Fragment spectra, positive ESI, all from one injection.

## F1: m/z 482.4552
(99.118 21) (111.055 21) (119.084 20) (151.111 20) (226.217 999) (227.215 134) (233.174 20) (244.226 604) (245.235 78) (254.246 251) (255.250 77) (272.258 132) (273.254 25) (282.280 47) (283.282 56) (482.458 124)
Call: Ion C30H60NO3+, likely [M+H]+ of C30H59NO3; structure open. Likely class: Fatty Acyls. Elutes at 9.7 min.
Peak formulas, by exact mass: 482.458 C30H60NO3+ (precursor); 282.280 C18H36NO+; 272.258 C16H34NO2+; 254.246 C16H32NO+; 244.226 C14H30NO2+; 226.217 C14H28NO+
Candidates for C30H59NO3 [M+H]+, with the chance of each: CCCCCCCCCCCCCCCC(=O)OCCNC(=O)CCCCCCCCCCC (in silico): 16%; something else: 84%

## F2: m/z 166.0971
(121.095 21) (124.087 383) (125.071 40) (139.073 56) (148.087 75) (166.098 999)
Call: Ion C8H12N3O+, likely [M+H]+ of C8H11N3O; structure open. Elutes at 9.9 min.
Peak formulas, by exact mass: 166.098 C8H12N3O+ (precursor); 148.087 C8H10N3+; 125.071 C6H9N2O+; 124.087 C6H10N3+
Candidates for C8H11N3O [M+H]+, with the chance of each: CC(=O)Nc1ccc(C)c(N)n1 (in silico): 10%; CC(=O)Nc1cc(C)cc(N)n1 (in silico): 4%; CC(=O)Nc1nc(N)ccc1C (in silico): 3%; something else: 83%

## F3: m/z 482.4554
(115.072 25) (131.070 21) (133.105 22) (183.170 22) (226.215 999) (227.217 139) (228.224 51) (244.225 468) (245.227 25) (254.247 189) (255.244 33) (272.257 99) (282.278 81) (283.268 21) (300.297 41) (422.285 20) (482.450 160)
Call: Ion C30H60NO3+, likely [M+H]+ of C30H59NO3; structure open. Likely class: Fatty Acyls. Elutes at 9.7 min.
Peak formulas, by exact mass: 482.450 C30H60NO3+ (precursor); 282.278 C18H36NO+; 272.257 C16H34NO2+; 254.247 C16H32NO+; 244.225 C14H30NO2+; 226.215 C14H28NO+
Candidates for C30H59NO3 [M+H]+, with the chance of each: CCCCCCCCCCCCCCCC(=O)OCCNC(=O)CCCCCCCCCCC (in silico): 16%; something else: 84%

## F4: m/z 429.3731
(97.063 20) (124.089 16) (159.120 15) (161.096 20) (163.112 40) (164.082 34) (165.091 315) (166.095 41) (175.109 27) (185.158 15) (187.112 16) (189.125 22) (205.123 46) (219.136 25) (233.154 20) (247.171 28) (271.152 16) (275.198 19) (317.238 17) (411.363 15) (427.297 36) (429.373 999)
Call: Ion formula C29H49O2+; adduct and structure open. Elutes at 9.7 min.
Peak formulas, by exact mass: 429.373 C29H49O2+ (precursor); 411.363 C29H47O+; 247.171 C16H23O2+; 233.154 C15H21O2+; 205.123 C13H17O2+; 187.112 C13H15O+; 165.091 C10H13O2+; 163.112 C11H15O+; 161.096 C11H13O+

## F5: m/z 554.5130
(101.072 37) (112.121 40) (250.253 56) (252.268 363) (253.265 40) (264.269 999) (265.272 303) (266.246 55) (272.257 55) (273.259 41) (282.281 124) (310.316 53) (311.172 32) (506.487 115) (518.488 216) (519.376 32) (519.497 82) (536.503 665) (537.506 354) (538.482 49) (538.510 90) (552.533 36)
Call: Ion C34H68NO4+, likely [M+H]+ of C34H67NO4; structure open. Likely class: Organooxygen compounds. Elutes at 9.6 min.
Peak formulas, by exact mass: 538.482 C33H64NO4+; 536.503 C34H66NO3+; 518.488 C34H64NO2+; 282.281 C18H36NO+; 273.259 C20H33+; 272.257 C16H34NO2+; 266.246 C17H32NO+; 264.269 C18H34N+; 252.268 C17H34N+; 250.253 C17H32N+

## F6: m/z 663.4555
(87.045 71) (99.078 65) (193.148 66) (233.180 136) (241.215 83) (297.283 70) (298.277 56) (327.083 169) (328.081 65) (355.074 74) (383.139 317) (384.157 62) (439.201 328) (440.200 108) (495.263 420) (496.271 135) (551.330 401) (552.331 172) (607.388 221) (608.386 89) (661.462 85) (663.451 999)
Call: C42H63O4P, [M+H]+: Tris(2,4-di-tert-butylphenyl)phosphate or an isomer (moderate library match). C(C)(C)(C)c1cc(C(C)(C)C)ccc1OP(=O)(Oc1ccc(C(C)(C)C)cc1C(C)(C)C)Oc1ccc(C(C)(C)C)cc1C(C)(C)C. Belongs to Organic phosphoric acids and derivatives. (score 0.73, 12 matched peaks). Elutes at 9.2 min.
Peak formulas, by exact mass: 663.451 C42H64O4P+ (precursor); 607.388 C38H56O4P+; 551.330 C34H48O4P+; 495.263 C30H40O4P+; 439.201 C26H32O4P+; 383.139 C22H24O4P+

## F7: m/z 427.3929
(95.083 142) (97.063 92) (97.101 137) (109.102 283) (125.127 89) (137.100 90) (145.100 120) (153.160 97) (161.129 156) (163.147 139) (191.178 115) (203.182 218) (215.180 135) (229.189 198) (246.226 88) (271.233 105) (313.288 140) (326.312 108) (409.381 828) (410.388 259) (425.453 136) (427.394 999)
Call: Ion formula C30H51O+; adduct and structure open. Elutes at 9.6 min.
Peak formulas, by exact mass: 427.394 C30H51O+ (precursor); 409.381 C30H49+; 313.288 C23H37+; 215.180 C16H23+; 191.178 C14H23+; 163.147 C12H19+; 145.100 C11H13+; 109.102 C8H13+; 97.101 C7H13+; 97.063 C6H9O+
Candidates for C30H50O [M+H]+, with the chance of each: Citrostadienol, CC=C(CCC(C)C1CCC2C3=CCC4C(C)C(O)CCC4(C)C3CCC21C)C(C)C: 24%; obtusifoliol, C=C(CCC(C)C1CCC2(C)C3=C(CCC12C)C1(C)CCC(O)C(C)C1CC3)C(C)C: 16%; CCC(CCC(C)C1CCC2C3=CCC4C(C)C(O)CCC4(C)C3CCC21C)=C(C)C: 5%; C=C(C)C(CC)CCC(C)C1CCC2C3=CCC4C(C)C(O)CCC4(C)C3CCC21C: 5%; something else: 50%

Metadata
Species: Homo sapiens
Acquired on: maXis
Preparation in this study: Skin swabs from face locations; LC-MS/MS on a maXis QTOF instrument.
Run details: material: facial skin swab; time: day 1, 8 hours after first use; treatment: Colgate facial cleanser
Data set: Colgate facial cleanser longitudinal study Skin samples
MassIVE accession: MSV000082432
